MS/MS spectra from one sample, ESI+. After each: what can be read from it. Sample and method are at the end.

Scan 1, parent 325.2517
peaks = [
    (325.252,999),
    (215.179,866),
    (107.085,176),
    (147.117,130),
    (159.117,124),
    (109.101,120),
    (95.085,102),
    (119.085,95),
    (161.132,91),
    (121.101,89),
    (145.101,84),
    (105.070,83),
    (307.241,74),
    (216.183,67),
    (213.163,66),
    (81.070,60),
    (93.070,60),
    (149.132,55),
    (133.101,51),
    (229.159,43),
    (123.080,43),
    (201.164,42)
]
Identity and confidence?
Composition C23H33O+; not identified further. tR 325 s.
Annotated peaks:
- m/z 81.070 C6H9+
- m/z 93.070 C7H9+
- m/z 95.085 C7H11+
- m/z 105.070 C8H9+
- m/z 107.085 C8H11+
- m/z 109.101 C8H13+
- m/z 119.085 C9H11+
- m/z 121.101 C9H13+
- m/z 123.080 C8H11O+
- m/z 133.101 C10H13+
- m/z 145.101 C11H13+
- m/z 147.117 C11H15+
- m/z 149.132 C11H17+
- m/z 159.117 C12H15+
- m/z 161.132 C12H17+
- m/z 201.164 C15H21+
- m/z 213.163 C16H21+
- m/z 215.179 C16H23+
- m/z 229.159 C16H21O+ (loss of C7H12)
- m/z 307.241 C23H31+ (loss of H2O)
- m/z 325.252 C23H33O+ (precursor)

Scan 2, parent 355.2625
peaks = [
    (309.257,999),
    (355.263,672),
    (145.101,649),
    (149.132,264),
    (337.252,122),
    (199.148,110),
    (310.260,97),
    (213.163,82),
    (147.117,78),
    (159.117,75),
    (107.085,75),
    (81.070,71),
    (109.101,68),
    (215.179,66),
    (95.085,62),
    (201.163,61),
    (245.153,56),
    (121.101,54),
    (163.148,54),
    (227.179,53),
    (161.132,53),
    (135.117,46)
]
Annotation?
Composition C24H35O2+; not identified further. Likely class: Steroids and steroid derivatives. tR 325 s.
Annotated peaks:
- m/z 81.070 C6H9+
- m/z 95.085 C7H11+
- m/z 107.085 C8H11+
- m/z 109.101 C8H13+
- m/z 121.101 C9H13+
- m/z 135.117 C10H15+
- m/z 145.101 C11H13+
- m/z 147.117 C11H15+
- m/z 149.132 C11H17+
- m/z 159.117 C12H15+
- m/z 161.132 C12H17+
- m/z 163.148 C12H19+
- m/z 199.148 C15H19+
- m/z 201.163 C15H21+
- m/z 213.163 C16H21+
- m/z 215.179 C16H23+
- m/z 227.179 C17H23+
- m/z 245.153 C16H21O2+
- m/z 309.257 C23H33+ (loss of CH2O2)
- m/z 337.252 C24H33O+ (loss of H2O)
- m/z 355.263 C24H35O2+ (precursor)

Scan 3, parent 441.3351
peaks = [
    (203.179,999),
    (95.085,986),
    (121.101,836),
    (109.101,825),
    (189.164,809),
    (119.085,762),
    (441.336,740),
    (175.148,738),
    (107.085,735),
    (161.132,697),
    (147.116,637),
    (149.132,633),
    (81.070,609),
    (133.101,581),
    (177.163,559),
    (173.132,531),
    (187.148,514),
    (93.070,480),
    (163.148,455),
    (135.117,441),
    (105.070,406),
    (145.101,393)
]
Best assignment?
Composition C29H45O3+; not identified further. tR 326 s.
Annotated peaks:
- m/z 81.070 C6H9+
- m/z 93.070 C7H9+
- m/z 95.085 C7H11+
- m/z 105.070 C8H9+
- m/z 107.085 C8H11+
- m/z 109.101 C8H13+
- m/z 119.085 C9H11+
- m/z 121.101 C9H13+
- m/z 133.101 C10H13+
- m/z 135.117 C10H15+
- m/z 145.101 C11H13+
- m/z 147.116 C11H15+
- m/z 149.132 C11H17+
- m/z 161.132 C12H17+
- m/z 163.148 C12H19+
- m/z 173.132 C13H17+
- m/z 175.148 C13H19+
- m/z 177.163 C13H21+
- m/z 187.148 C14H19+
- m/z 189.164 C14H21+
- m/z 203.179 C15H23+
- m/z 441.336 C29H45O3+ (precursor)

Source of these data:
Sample origin: Mus musculus
Mass spectrometer: Q Exactive
Latitude and longitude as deposited: 42.06 N, 87.67 W
Extract: methanol-water (1:1)
Strain: C57BL/6N
Material: stool
Sleep: ad libitum
Method: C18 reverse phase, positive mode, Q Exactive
Time: pre sleep deprivation
Treatment: MV
Dataset: ONR Primary - Stool
Accession: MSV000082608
